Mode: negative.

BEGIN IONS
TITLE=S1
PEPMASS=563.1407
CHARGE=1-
59.0138 6 C2H3O2-
71.0138 4 C3H3O2-
89.0245 3 C3H5O3-
117.0347 4 C8H5O-
135.0452 2 C8H7O2-
283.0626 3 C16H11O5-
295.0623 5 C17H11O5-
296.0689 3 C17H12O5-•
297.0769 17 C17H13O5-
311.0576 4 C17H11O6-
323.0570 3 C18H11O6-
325.0722 7 C18H13O6-
337.0719 2 C19H13O6-
353.0668 30 C19H13O7-
365.0670 5 C20H13O7- (C6H14O7 lost)
383.0776 17 C20H15O8- (C6H12O6 lost)
395.0816 2
413.0897 2 C21H17O9- (C5H10O5 lost)
443.0982 10 C22H19O10- (C4H8O4 lost)
473.1087 6 C23H21O11- (C3H6O3 lost)
521.2604 2
563.1408 100 C26H27O14- (precursor)
END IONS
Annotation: [M-H]- of C26H28O14: O=c1cc(-c2ccc(O)cc2)oc2c(C3OC(CO)C(O)C(O)C3O)c(O)c(C3OC(CO)C(O)C3O)c(O)c12, or an isomer much like it. Collision energy 27.5.
Candidates for C26H28O14 [M-H]-, with the chance of each: 0.14 Schaftoside, O=c1cc(-c2ccc(O)cc2)oc2c(C3OCC(O)C(O)C3O)c(O)c(C3OC(CO)C(O)C(O)C3O)c(O)c12; 0.11 Isoschaftoside, O=c1cc(-c2ccc(O)cc2)oc2c(C3OC(CO)C(O)C(O)C3O)c(O)c(C3OCC(O)C(O)C3O)c(O)c12; 0.05 Apigenin 6-C-glucoside 8-C-arabinoside, O=c1cc(-c2ccc(O)cc2)oc2c(C3OC(CO)C(O)C3O)c(O)c(C3OC(CO)C(O)C(O)C3O)c(O)c12; 0.03 O=c1cc(-c2ccc(O)cc2)oc2c(C3OC(CO)C(O)C(O)C3O)c(O)c(C3OC(CO)C(O)C3O)c(O)c12; 0.67 not listed

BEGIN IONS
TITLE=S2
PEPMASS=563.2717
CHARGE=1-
59.0139 64 C2H3O2-
61.9884 17
71.0139 53 C3H3O2-
73.0295 13 C3H5O2-
83.0140 7 C4H3O2-
85.0296 17 C4H5O2-
87.0088 4 C3H3O3-
89.0246 31 C3H5O3-
99.0089 7 C4H3O3-
101.0246 37 C4H5O3-
111.0089 6 C5H3O3-
113.0248 14 C5H5O3-
131.0353 14 C5H7O4-
149.0459 13 C5H9O5-
161.0450 5 C6H9O5-
233.0666 4
354.1357 5
371.2086 12 C19H31O7- (C7H12O6 lost)
503.1784 5
503.2507 100 C24H39O11- (C2H4O2 lost)
504.2534 6
563.2703 21 C26H43O13- (precursor)
END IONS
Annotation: The ion is C26H43O13-. Collision energy 27.5.

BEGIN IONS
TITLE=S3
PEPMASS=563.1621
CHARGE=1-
87.0088 30 C3H3O3-
99.0088 10 C4H3O3-
163.0406 8 C9H7O3-
173.0092 37 C6H5O6-
174.0177 10 C6H6O6-•
176.0477 9 C10H8O3-•
178.0637 10 C10H10O3-•
179.0352 11 C9H7O4-
179.0711 10 C10H11O3-
191.0356 9 C10H7O4-
193.0870 15 C11H13O3-
194.0584 15 C10H10O4-•
206.0585 8 C11H10O4-•
209.0820 23 C11H13O4-
221.0816 10 C12H13O4-
247.0249 9 C12H7O6-
249.0765 10 C13H13O5-
262.0485 14 C13H10O6-•
265.0720 15 C13H13O6-
277.0719 36 C14H13O6-
337.0930 44 C16H17O8-
563.1617 100 C23H31O16- (precursor)
END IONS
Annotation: Tentative composition C23H31O16-. Collision energy 27.5.

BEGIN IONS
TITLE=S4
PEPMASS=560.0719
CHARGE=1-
59.0138 3
61.9883 2
88.9882 4
89.0247 2
96.9601 2
111.0089 2
122.0252 3
134.0248 3
150.0197 10 C7H4NO3-
182.0457 2
186.0564 2
214.0515 5 C12H8NO3-
225.0431 3
241.0380 10
242.0460 40 C13H8NO4-
286.0359 100 C14H8NO6-
287.0401 5
316.0465 2
318.0620 76 C15H12NO7-
319.0657 3
480.1170 4 C21H22NO12- (SO3 lost)
560.0719 29 C21H22NO15S- (precursor)
END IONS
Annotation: Level 4: C21H23NO15S | [M-H]-. Collision energy 27.5.

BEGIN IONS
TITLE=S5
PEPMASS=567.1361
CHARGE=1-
59.0139 4 C2H3O2-
61.9884 15
69.0346 2
71.0139 3
89.0247 2
95.0139 2
101.0245 1
113.0246 1
121.0297 10 C7H5O2-
123.0090 12
124.0168 32 C6H4O3-•
125.0247 16 C6H5O3-
149.9960 46
150.0322 1
151.0033 2
168.0066 100 C7H4O5-•
169.0141 6 C7H5O5-
179.0351 1
209.0826 1
331.0679 4
445.0999 2
567.1359 100 C25H27O15- (precursor)
END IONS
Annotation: Tentative composition C25H27O15-. Collision energy 27.5.

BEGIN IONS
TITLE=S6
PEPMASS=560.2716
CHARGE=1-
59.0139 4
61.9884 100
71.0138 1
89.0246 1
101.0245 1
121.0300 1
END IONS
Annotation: Level 4: C26H42NO12-. Collision energy 27.5.

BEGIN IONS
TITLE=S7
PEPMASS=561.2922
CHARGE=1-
59.0138 24 C2H3O2-
61.9883 5
71.0138 16 C3H3O2-
83.0502 5 C5H7O-
85.0295 6 C4H5O2-
89.0245 12 C3H5O3-
101.0245 11 C4H5O3-
113.0247 5 C5H5O3-
125.0975 5 C8H13O-
127.0768 5 C7H11O2-
153.0923 27 C9H13O2-
163.1134 5 C11H15O-
171.1028 37 C9H15O3-
185.1187 7 C10H17O3-
197.1183 8 C11H17O3-
209.1184 71 C12H17O3-
253.0929 29 C9H17O8-
289.1809 11 C18H25O3-
307.1917 100 C18H27O4-
325.2023 47 C18H29O5-
543.2816 27 C27H43O11- (H2O lost)
561.2908 14 C27H45O12- (precursor)
END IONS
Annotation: The ion is C27H45O12-. Collision energy 27.5.

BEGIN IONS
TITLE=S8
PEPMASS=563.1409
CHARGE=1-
59.0139 5 C2H3O2-
71.0140 4 C3H3O2-
89.0245 3 C3H5O3-
117.0349 4 C8H5O-
149.0455 3 C5H9O5-
283.0606 4 C16H11O5-
295.0613 4 C17H11O5-
296.0693 5 C17H12O5-•
297.0771 17 C17H13O5-
307.0623 2 C18H11O5-
311.0568 4 C17H11O6-
323.0565 4 C18H11O6-
325.0717 10 C18H13O6-
337.0727 4 C19H13O6-
353.0668 41 C19H13O7-
365.0674 7 C20H13O7- (C6H14O7 lost)
383.0774 28 C20H15O8- (C6H12O6 lost)
395.0753 3
413.0882 4 C21H17O9- (C5H10O5 lost)
443.0985 11 C22H19O10- (C4H8O4 lost)
473.1097 9 C23H21O11- (C3H6O3 lost)
563.1408 100 C26H27O14- (precursor)
END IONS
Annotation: [M-H]- of C26H28O14: O=c1cc(-c2ccc(O)cc2)oc2c(C3OC(CO)C(O)C(O)C3O)c(O)c(C3OC(CO)C(O)C3O)c(O)c12, or an isomer much like it. Collision energy 27.5.
Candidates for C26H28O14 [M-H]-, with the chance of each: 0.14 Schaftoside, O=c1cc(-c2ccc(O)cc2)oc2c(C3OCC(O)C(O)C3O)c(O)c(C3OC(CO)C(O)C(O)C3O)c(O)c12; 0.11 Isoschaftoside, O=c1cc(-c2ccc(O)cc2)oc2c(C3OC(CO)C(O)C(O)C3O)c(O)c(C3OCC(O)C(O)C3O)c(O)c12; 0.05 Apigenin 6-C-glucoside 8-C-arabinoside, O=c1cc(-c2ccc(O)cc2)oc2c(C3OC(CO)C(O)C3O)c(O)c(C3OC(CO)C(O)C(O)C3O)c(O)c12; 0.03 O=c1cc(-c2ccc(O)cc2)oc2c(C3OC(CO)C(O)C(O)C3O)c(O)c(C3OC(CO)C(O)C3O)c(O)c12; 0.67 not listed

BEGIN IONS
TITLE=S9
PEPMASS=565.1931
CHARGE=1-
59.0138 17 C2H3O2-
61.9883 6
71.0139 10 C3H3O2-
89.0246 8 C3H5O3-
101.0246 8 C4H5O3-
113.0248 4
135.0455 5 C8H7O2-
138.0325 6
139.0038 7
147.0452 7 C9H7O2-
151.0404 5 C8H7O3-
163.0405 4 C9H7O3-
188.0480 5
328.0955 18 C18H16O6-•
343.1189 35 C19H19O6-
373.0906 5
373.1322 5
377.1832 5
388.1168 8
403.1400 100 C21H23O8- (C6H10O5 lost)
404.1416 5
565.1938 37 C27H33O13- (precursor)
END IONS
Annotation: Likely formula C27H34O13 ([M-H]-, ion C27H33O13-). Likely class: Lignan glycosides. Collision energy 27.5.

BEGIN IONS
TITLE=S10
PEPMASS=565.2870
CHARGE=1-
59.0138 100 C2H3O2-
61.9883 71
71.0139 72 C3H3O2-
73.0295 23 C3H5O2-
83.0140 12 C4H3O2-
85.0296 33 C4H5O2-
89.0246 43 C3H5O3-
99.0090 13 C4H3O3-
101.0245 50 C4H5O3-
113.0245 26 C5H5O3-
123.0089 15
151.0040 17
151.0400 14 C8H7O3-
161.0456 14 C6H9O5-
166.0264 14 C8H6O4-•
193.0508 13 C10H9O4-
355.1178 12
373.2233 58 C19H33O7- (C7H12O6 lost)
403.1398 34
505.2660 61 C24H41O11- (C2H4O2 lost)
519.2814 41 C25H43O11- (CH2O2 lost)
565.2885 24 C26H45O13- (precursor)
END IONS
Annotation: The ion is C26H45O13-. Collision energy 27.5.

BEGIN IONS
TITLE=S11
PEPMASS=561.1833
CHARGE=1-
59.0138 9 C2H3O2-
71.0138 8 C3H3O2-
73.0295 2
85.0297 6 C4H5O2-
89.0244 3
101.0246 7 C4H5O3-
111.0090 14 C5H3O3-
113.0245 3
121.0298 2
129.0197 1
132.0218 10
133.0297 4
134.0374 14 C8H6O2-•
137.0245 2
149.0609 2
160.0168 69
175.0402 89 C10H7O3-
176.0439 2
193.0507 13 C10H9O4-
341.1103 2
399.1298 100 C18H23O10- (C6H10O5 lost)
400.1323 4
END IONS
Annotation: Likely formula C24H34O15 ([M-H]-, ion C24H33O15-). Collision energy 27.5.

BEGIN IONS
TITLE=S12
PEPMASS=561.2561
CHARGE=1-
57.0346 1
59.0139 100 C2H3O2-
61.9884 2
71.0139 56 C3H3O2-
73.0295 11 C3H5O2-
83.0141 2
85.0296 8 C4H5O2-
87.0089 4 C3H3O3-
89.0246 95 C3H5O3-
101.0245 42 C4H5O3-
111.0092 1
113.0246 11 C5H5O3-
119.0353 7 C4H7O4-
125.0248 1
131.0352 32 C5H7O4-
137.0973 2
143.0347 2
149.0457 93 C5H9O5-
161.0458 2
191.0563 15 C7H11O6-
311.0978 2
501.2353 4
END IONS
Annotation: The ion is C26H41O13-. Collision energy 27.5.

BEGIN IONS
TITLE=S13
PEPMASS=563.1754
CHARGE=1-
57.0345 82 C3H5O-
59.0139 74 C2H3O2-
61.9886 7
71.0139 11 C3H3O2-
73.0296 4 C3H5O2-
83.0139 8 C4H3O2-
85.0296 4 C4H5O2-
89.0246 4
96.9603 4
99.0453 81 C5H7O2-
101.0246 33 C4H5O3-
113.0246 5 C5H5O3-
125.0246 27 C6H5O3-
143.0353 6 C6H7O4-
161.0457 6 C6H9O5-
221.1033 30 C9H17O6-
263.1136 15 C11H19O7-
303.1458 7 C14H23O7-
305.1239 3
365.1454 100 C15H25O10- (C12H6O3 lost)
366.1484 3
563.1763 5 C27H31O13- (precursor)
END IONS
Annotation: The ion is C27H31O13-. Collision energy 27.5.

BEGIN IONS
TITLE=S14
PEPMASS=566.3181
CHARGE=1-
57.0345 77 C3H5O-
59.0138 100 C2H3O2-
61.9883 19
71.0138 30 C3H3O2-
73.0295 11 C3H5O2-
83.0139 6 C4H3O2-
85.0295 14 C4H5O2-
89.0245 17 C3H5O3-
99.0088 4
99.0452 65 C5H7O2-
101.0245 43 C4H5O3-
113.0247 11 C5H5O3-
119.0348 5 C4H7O4-
125.0246 24 C6H5O3-
160.0403 6 C9H6NO2-
161.0455 5 C6H9O5-
196.0072 4
404.2653 25 C20H38NO7- (C6H10O5 lost)
422.2760 54 C20H40NO8- (C6H8O4 lost)
464.2848 5
521.2600 16 C24H41O12- (C2H7N lost)
566.3157 13 C26H48NO12- (precursor)
END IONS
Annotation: The ion is C26H48NO12-. Collision energy 27.5.

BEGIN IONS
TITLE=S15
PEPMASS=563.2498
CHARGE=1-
59.0138 8 C2H3O2-
61.9883 10
71.0139 5 C3H3O2-
87.0089 30 C3H3O3-
93.0344 5 C6H5O-
130.9988 6 C4H3O5-
146.0376 12 C9H6O2-•
147.0455 9 C9H7O2-
162.0689 4 C10H10O2-•
172.0530 4 C11H8O2-•
173.0607 5 C11H9O2-
174.0320 5 C10H6O3-•
191.0566 12 C7H11O6-
215.1075 4 C14H15O2-
215.1290 12 C11H19O4-
271.1342 6 C17H19O3-
413.2319 4 C25H33O5- (C4H6O6 lost)
431.2448 9 C25H35O6- (C4H4O5 lost)
441.2275 5 C26H33O6- (C3H6O5 lost)
503.2280 5 C27H35O9- (C2H4O2 lost)
545.2062 5
563.2499 100 C29H39O11- (precursor)
END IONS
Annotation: The ion is C29H39O11-. Collision energy 27.5.

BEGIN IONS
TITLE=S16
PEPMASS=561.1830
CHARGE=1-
59.0139 8 C2H3O2-
67.0189 3
71.0139 5 C3H3O2-
83.0141 3
85.0296 5 C4H5O2-
89.0243 3
101.0246 5 C4H5O3-
111.0090 50 C5H3O3-
113.0246 3
132.0220 11
133.0298 3
134.0376 11 C8H6O2-•
149.0616 1
154.9990 12
160.0168 59
161.0208 1
175.0402 85 C10H7O3-
193.0508 13 C10H9O4-
287.0397 2
399.1300 100 C18H23O10- (C6H10O5 lost)
400.1323 3
561.1812 4 C24H33O15- (precursor)
END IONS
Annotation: Likely formula C24H34O15 ([M-H]-, ion C24H33O15-). Collision energy 27.5.

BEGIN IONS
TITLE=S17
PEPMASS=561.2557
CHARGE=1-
57.0346 11 C3H5O-
59.0138 100 C2H3O2-
69.0347 4 C4H5O-
71.0139 79 C3H3O2-
73.0296 10 C3H5O2-
83.0140 3
85.0296 13 C4H5O2-
89.0245 98 C3H5O3-
97.0296 8 C5H5O2-
101.0245 22 C4H5O3-
111.0090 6 C5H3O3-
113.0245 10 C5H5O3-
125.0245 26 C6H5O3-
131.0352 28 C5H7O4-
137.0973 3
149.0457 36 C5H9O5-
191.0567 12 C7H11O6-
192.1161 5
207.1392 20 C13H19O2-
233.0667 3
293.0884 43 C11H17O9-
501.2346 4 C24H37O11- (C2H4O2 lost)
END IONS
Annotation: The ion is C26H41O13-. Collision energy 27.5.

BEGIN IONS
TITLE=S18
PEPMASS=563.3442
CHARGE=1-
55.0189 2
57.0345 5 C3H5O-
59.0138 98 C2H3O2-
71.0139 19 C3H3O2-
73.0295 7 C3H5O2-
83.0139 5 C4H3O2-
85.0295 13 C4H5O2-
89.0244 2
95.0140 2
101.0246 13 C4H5O3-
111.0091 2
113.0246 8 C5H5O3-
125.0247 3
137.0973 4
155.1078 6 C9H15O2-
157.1236 2
201.1497 7 C11H21O3-
230.1524 4
359.2803 18 C20H39O5-
503.3228 100 C26H47O9- (C2H4O2 lost)
504.3261 5
521.3333 37 C26H49O10- (C2H2O lost)
END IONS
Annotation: The ion is C28H51O11-. Collision energy 27.5.

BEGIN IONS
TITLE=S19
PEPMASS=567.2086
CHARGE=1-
59.0139 9 C2H3O2-
71.0139 6 C3H3O2-
121.0297 13 C7H5O2-
150.0323 6
165.0559 7 C9H9O3-
166.0277 5
189.0562 6 C11H9O3-
195.0661 6 C10H11O4-
209.0458 11 C10H9O5-
221.0822 5 C12H13O4-
282.0530 5
294.0533 5
297.0770 6 C17H13O5-
309.0770 5 C18H13O5-
324.1009 5
327.1240 9 C19H19O5-
342.1111 23 C19H18O6-•
357.1347 100 C20H21O6-
358.1391 5
375.1449 9 C20H23O7- (C7H12O6 lost)
387.1452 13 C21H23O7- (C6H12O6 lost)
405.1586 5
END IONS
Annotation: Likely formula C27H36O13 ([M-H]-, ion C27H35O13-). Likely class: Lignan glycosides. Collision energy 27.5.

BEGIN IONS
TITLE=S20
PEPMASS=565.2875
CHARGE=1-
55.0188 3
57.0346 2
59.0139 52 C2H3O2-
61.9883 41
69.0604 4
71.0139 41 C3H3O2-
73.0295 14 C3H5O2-
83.0140 8 C4H3O2-
85.0296 16 C4H5O2-
89.0245 22 C3H5O3-
99.0090 5 C4H3O3-
101.0245 33 C4H5O3-
111.0092 2
113.0246 13 C5H5O3-
119.0350 2
125.0245 3
131.0352 10 C5H7O4-
149.0455 6 C5H9O5-
161.0457 8 C6H9O5-
373.2231 22 C19H33O7- (C7H12O6 lost)
505.2661 100 C24H41O11- (C2H4O2 lost)
506.2677 6
END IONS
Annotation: The ion is C26H45O13-. Collision energy 27.5.

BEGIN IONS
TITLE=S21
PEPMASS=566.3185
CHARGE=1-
57.0345 100 C3H5O-
59.0139 100 C2H3O2-
61.9883 16
71.0139 28 C3H3O2-
73.0297 7 C3H5O2-
83.0139 7 C4H3O2-
85.0295 12 C4H5O2-
89.0246 11 C3H5O3-
99.0090 3
99.0453 87 C5H7O2-
101.0245 39 C4H5O3-
111.0089 3
113.0246 12 C5H5O3-
125.0246 34 C6H5O3-
161.0457 6 C6H9O5-
260.2241 3
356.0743 3
404.2654 26 C20H38NO7- (C6H10O5 lost)
422.2765 59 C20H40NO8- (C6H8O4 lost)
423.2793 3
464.2849 4
566.3200 16 C26H48NO12- (precursor)
END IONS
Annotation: The ion is C26H48NO12-. Collision energy 27.5.

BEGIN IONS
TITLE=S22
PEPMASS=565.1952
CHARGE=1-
59.0138 89 C2H3O2-
61.9884 51
71.0139 44 C3H3O2-
85.0297 16 C4H5O2-
89.0245 36 C3H5O3-
101.0244 29 C4H5O3-
113.0246 17 C5H5O3-
119.0352 10 C4H7O4-
136.0169 21 C7H4O3-•
151.0403 38 C8H7O3-
160.0531 24 C10H8O2-•
175.0769 13 C11H11O2-
217.0506 11 C12H9O4-
218.0582 11 C12H10O4-•
233.0821 23 C13H13O4-
355.1185 36 C20H19O6-
373.2234 10
385.1301 15 C21H21O7- (C6H12O6 lost)
403.1401 21 C21H23O8- (C6H10O5 lost)
505.2620 21
519.2830 15
565.1941 100 C27H33O13- (precursor)
END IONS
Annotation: The ion is C27H33O13-. Likely class: Lignan glycosides. Collision energy 27.5.

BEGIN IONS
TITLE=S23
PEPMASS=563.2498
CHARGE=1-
59.0138 8 C2H3O2-
61.9883 10
71.0139 5 C3H3O2-
87.0089 30 C3H3O3-
93.0344 5 C6H5O-
130.9988 6 C4H3O5-
146.0376 12 C9H6O2-•
147.0455 9 C9H7O2-
162.0689 4 C10H10O2-•
172.0530 4 C11H8O2-•
173.0607 5 C11H9O2-
174.0320 5 C10H6O3-•
191.0566 12 C7H11O6-
215.1075 4 C14H15O2-
215.1290 12 C11H19O4-
271.1342 6 C17H19O3-
413.2319 4 C25H33O5- (C4H6O6 lost)
431.2448 9 C25H35O6- (C4H4O5 lost)
441.2275 5 C26H33O6- (C3H6O5 lost)
503.2280 5 C27H35O9- (C2H4O2 lost)
545.2062 5
563.2499 100 C29H39O11- (precursor)
END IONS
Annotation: The ion is C29H39O11-. Collision energy 27.5.

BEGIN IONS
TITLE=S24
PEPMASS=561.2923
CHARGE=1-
57.0346 5 C3H5O-
59.0139 33 C2H3O2-
61.9884 11
71.0139 15 C3H3O2-
73.0295 6 C3H5O2-
85.0297 6 C4H5O2-
89.0246 12 C3H5O3-
99.0454 7 C5H7O2-
101.0245 12 C4H5O3-
113.0246 8 C5H5O3-
125.0973 6 C8H13O-
153.0923 28 C9H13O2-
171.1029 42 C9H15O3-
185.1184 6 C10H17O3-
197.1185 9 C11H17O3-
209.1185 73 C12H17O3-
253.0931 35 C9H17O8-
289.1815 14 C18H25O3-
307.1917 100 C18H27O4-
325.2022 56 C18H29O5-
543.2817 27 C27H43O11- (H2O lost)
561.2905 15 C27H45O12- (precursor)
END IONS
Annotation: The ion is C27H45O12-. Collision energy 27.5.

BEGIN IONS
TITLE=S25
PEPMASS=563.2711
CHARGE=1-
55.0188 3
57.0345 3
59.0138 87 C2H3O2-
61.9884 4
71.0139 68 C3H3O2-
73.0295 11 C3H5O2-
83.0140 3
85.0296 11 C4H5O2-
87.0090 5 C3H3O3-
89.0245 81 C3H5O3-
101.0245 45 C4H5O3-
113.0245 14 C5H5O3-
119.0353 5 C4H7O4-
125.0247 4
131.0353 29 C5H7O4-
149.0456 100 C5H9O5-
191.0564 18 C7H11O6-
311.0958 2
343.8048 2
370.4414 2
503.2499 9 C24H39O11- (C2H4O2 lost)
563.2710 6 C26H43O13- (precursor)
END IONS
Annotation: The ion is C26H43O13-. Collision energy 27.5.

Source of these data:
Species named by the depositors: Aconitum carmichaelii
Instrument: Q Exactive
Data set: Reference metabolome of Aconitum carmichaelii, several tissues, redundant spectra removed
